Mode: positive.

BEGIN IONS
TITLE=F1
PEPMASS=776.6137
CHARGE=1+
184.0733 100 C5H15NO4P+
652.6005 22
146.9819 14
124.9999 6 C2H6O4P+
END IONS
Likely formula C43H86NO8P ([M+H]+, ion C43H87NO8P+). Estimated probability 0.95. Observed at 61.9 min.

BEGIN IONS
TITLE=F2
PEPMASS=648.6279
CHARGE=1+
630.6184 100 C42H80NO2+ loss of H2O
284.2948 36 C18H38NO+
266.2842 19 C18H36N+
264.2686 12 C18H34N+
648.6288 11 C42H82NO3+ precursor
282.2793 9 C18H36NO+
612.6078 8 C42H78NO+ loss of 2 H2O
302.3054 6 C18H40NO2+
95.0857 5 C7H11+
109.1013 4 C8H13+
END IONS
Likely formula C42H81NO3 ([M+H]+, ion C42H82NO3+). Estimated probability 0.98. Observed at 62.1 min.

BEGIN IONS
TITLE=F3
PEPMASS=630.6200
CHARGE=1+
264.2688 100 C18H34N+
282.2795 20 C18H36NO+
252.2687 12 C17H34N+
630.6190 7 C42H80NO2+ precursor
612.6082 5 C42H78NO+ loss of H2O
END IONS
Fragments are those of a ceramide. Mass fits Cer 18:1;O2/24:1, C42H81NO3, as [M+H-H2O]+. Observed at 62.8 min.

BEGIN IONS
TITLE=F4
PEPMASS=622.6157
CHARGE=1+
264.2686 100 C18H34N+
282.2796 18 C18H36NO+
534.9681 11
252.2686 10 C17H34N+
149.0445 8
184.0738 7
123.9006 6
277.1553 5
446.7527 5
291.1060 5
455.5098 5
END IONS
Cer 18:1;O2/22:0, C40H79NO3, [M+H]+; ceramide by its class-specific fragments. Observed at 63.0 min.

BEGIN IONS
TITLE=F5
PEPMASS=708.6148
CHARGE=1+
409.3316 100 C25H45O4+
603.5338 33 C39H71O4+
265.2526 20 C18H33O+
435.3470 19 C27H47O4+
411.3467 16 C25H47O4+
575.5031 16 C37H67O4+
95.0857 14 C7H11+
551.3290 11
109.1013 9 C8H13+
121.1013 9 C9H13+
495.2657 8
135.1169 8 C10H15+
97.1014 6 C7H13+
247.2422 6 C18H31+
123.1169 6 C9H15+
184.0732 5
607.3898 5
149.1324 5 C11H17+
END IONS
Likely formula C43H78O6 ([M+NH4]+, ion C43H82NO6+). Estimated probability 0.99. Observed at 64.4 min.

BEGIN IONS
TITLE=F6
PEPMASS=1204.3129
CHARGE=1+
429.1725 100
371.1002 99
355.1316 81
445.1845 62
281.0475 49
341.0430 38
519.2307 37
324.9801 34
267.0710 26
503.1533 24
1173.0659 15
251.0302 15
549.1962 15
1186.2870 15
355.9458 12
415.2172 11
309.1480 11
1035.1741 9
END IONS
Not annotated. Observed at 64.6 min.

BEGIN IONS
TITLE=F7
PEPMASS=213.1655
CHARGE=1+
213.1639 100 C16H21+ precursor
157.1013 23 C12H13+ loss of C4H8
171.1171 14 C13H15+ loss of C3H6
143.0857 5 C11H11+ loss of C5H10
198.1404 4 C15H18+•
185.1326 3 C14H17+ loss of C2H4
119.0857 3 C9H11+ loss of C7H10
93.0702 2 C7H9+
133.1014 2 C10H13+ loss of C6H8
105.0701 2 C8H9+
184.1246 1
145.1013 1 C11H13+ loss of C5H8
107.0858 1 C8H11+
121.1014 1 C9H13+ loss of C7H8
END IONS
Composition C16H21+; not identified further. Estimated probability 0.92. Observed at 65.6 min.

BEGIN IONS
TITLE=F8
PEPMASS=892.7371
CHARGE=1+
95.0857 100 C7H11+
121.1013 62 C9H13+
109.1014 61 C8H13+
93.0701 60 C7H9+
91.0544 56 C7H7+
135.1170 51 C10H15+
184.0732 43
547.4716 43 C35H63O4+
131.0857 40 C10H11+
119.0857 39 C9H11+
105.0700 39 C8H9+
107.0858 37 C8H11+
133.1013 36 C10H13+
117.0700 30 C9H9+
123.1169 28 C9H15+
97.1014 28 C7H13+
145.1013 27 C11H13+
149.1326 22 C11H17+
END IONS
Lipid: TG 54:8 (C57H94O6, [M+NH4]+). Observed at 68.0 min.

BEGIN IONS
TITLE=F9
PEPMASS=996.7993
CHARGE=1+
91.0544 100 C7H7+
105.0700 79 C8H9+
95.0857 72 C7H11+
131.0854 70 C10H11+
119.0855 70 C9H11+
93.0700 69 C7H9+
133.1011 53 C10H13+
117.0700 53 C9H9+
121.1013 48 C9H13+
107.0857 44 C8H11+
145.1013 38 C11H13+
109.1014 35 C8H13+
135.1170 29 C10H15+
147.1170 28 C11H15+
129.0701 27 C10H9+
159.1172 26 C12H15+
171.1168 25 C13H15+
157.1015 23 C12H13+
END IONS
Best ion formula, uncertain: C65H106NO6+. Observed at 68.9 min.

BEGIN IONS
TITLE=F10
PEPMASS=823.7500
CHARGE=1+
551.4941 100
552.4970 93 C34H66NO4+
550.4865 88
549.4803 65
523.4626 39
95.0856 36 C7H11+
577.5104 36
578.5138 35 C36H68NO4+
524.4665 32 C32H62NO4+
548.4744 24
522.4598 22
109.1013 21 C8H13+
121.1014 21 C9H13+
135.1170 20 C10H15+
123.1169 17 C9H15+
237.2209 16 C16H29O+
97.1014 15 C7H13+
96.0891 15
END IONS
Level 4: C50H95NO6 | [M+NH4]+. Observed at 69.2 min.

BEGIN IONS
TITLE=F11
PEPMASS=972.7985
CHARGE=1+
341.3050 100 C21H41O3+
91.0543 77 C7H7+
203.1792 68 C15H23+
119.0855 68 C9H11+
651.5349 66 C43H71O4+
133.1011 65 C10H13+
105.0699 60 C8H9+
95.0857 57 C7H11+
627.5348 50 C41H71O4+
131.0856 49 C10H11+
117.0699 43 C9H9+
145.1011 37 C11H13+
93.0699 35 C7H9+
109.1012 34 C8H13+
121.1012 33 C9H13+
269.2258 29 C20H29+
107.0856 28 C8H11+
147.1165 25 C11H15+
END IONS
Likely formula C63H102O6 ([M+NH4]+, ion C63H106NO6+). Class: Glycerolipids. Estimated probability 0.99. Observed at 69.8 min.

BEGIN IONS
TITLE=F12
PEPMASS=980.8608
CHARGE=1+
681.5811 100 C45H77O4+
95.0857 71 C7H11+
603.5344 52 C39H71O4+
109.1013 42 C8H13+
121.1013 41 C9H13+
135.1169 33 C10H15+
343.2985 28 C24H39O+
631.5639 26 C41H75O4+
265.2532 26 C18H33O+
683.5955 25 C45H79O4+
123.1169 25 C9H15+
97.1013 24 C7H13+
149.1326 23 C11H17+
93.0700 22 C7H9+
119.0856 20 C9H11+
131.0855 19 C10H11+
107.0857 18 C8H11+
653.5475 18 C43H73O4+
END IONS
Lipid: TG 60:6 (C63H110O6, [M+NH4]+). Observed at 71.3 min.

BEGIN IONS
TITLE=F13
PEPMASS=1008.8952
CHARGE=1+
95.0857 100 C7H11+
109.1014 61 C8H13+
91.0544 54 C7H7+
121.1012 46 C9H13+
119.0856 45 C9H11+
105.0700 42 C8H9+
133.1012 39 C10H13+
93.0701 38 C7H9+
107.0856 31 C8H11+
131.0856 30 C10H11+
97.1014 30 C7H13+
135.1170 29 C10H15+
147.1170 28 C11H15+
123.1169 27 C9H15+
145.1010 27 C11H13+
117.0700 22 C9H9+
203.1791 20 C15H23+
137.1327 16 C10H17+
END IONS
Likely formula C65H114O6 ([M+NH4]+, ion C65H118NO6+). Estimated probability 0.99. Observed at 72.2 min.

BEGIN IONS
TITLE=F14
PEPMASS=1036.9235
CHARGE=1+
687.6295 100 C45H83O4+
95.0856 86 C7H11+
653.5499 52 C43H73O4+
109.1012 46 C8H13+
121.1012 45 C9H13+
737.6445 42 C49H85O4+
119.0856 40 C9H11+
315.2690 40 C22H35O+
203.1793 40 C15H23+
91.0544 37 C7H7+
131.0858 35 C10H11+
105.0699 34 C8H9+
135.1168 33 C10H15+
93.0701 33 C7H9+
97.1013 31 C7H13+
123.1168 31 C9H15+
133.1014 27 C10H13+
735.6309 26 C49H83O4+
END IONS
Likely formula C67H118O6 ([M+NH4]+, ion C67H122NO6+). Estimated probability 0.96. Observed at 72.8 min.

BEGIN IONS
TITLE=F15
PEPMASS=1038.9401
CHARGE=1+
689.6438 100 C45H85O4+
95.0857 61 C7H11+
315.2682 45 C22H35O+
653.5515 44 C43H73O4+
109.1014 42 C8H13+
203.1790 39 C15H23+
121.1013 38 C9H13+
133.1012 36 C10H13+
737.6447 36 C49H85O4+
655.5643 35 C43H75O4+
739.6611 35 C49H87O4+
123.1168 31 C9H15+
91.0544 29 C7H7+
93.0702 25 C7H9+
135.1171 25 C10H15+
97.1014 24 C7H13+
119.0856 23 C9H11+
105.0701 22 C8H9+
END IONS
Likely formula C67H120O6 ([M+NH4]+, ion C67H124NO6+). Estimated probability 0.98. Observed at 73.3 min.

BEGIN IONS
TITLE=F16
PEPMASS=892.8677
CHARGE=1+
619.6267 100
593.6120 65
610.6483 60 C40H84NO2+
612.6541 48
874.8549 46 C57H112NO4+ loss of H2O
591.5365 44
875.8374 41
577.5789 41
605.5684 25
833.7437 22
262.2148 20
636.5548 17
857.1007 15
857.8969 15
834.6732 10
618.6141 9
635.6287 9
833.0103 9
END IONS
Composition C57H114NO5+; not identified further. Estimated probability 0.90. Observed at 73.4 min.

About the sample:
Species: Mus musculus
Acquired on: LTQ Orbitrap Velos
Time: 7 days
Method: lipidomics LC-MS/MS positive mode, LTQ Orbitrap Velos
Material: lung
Project: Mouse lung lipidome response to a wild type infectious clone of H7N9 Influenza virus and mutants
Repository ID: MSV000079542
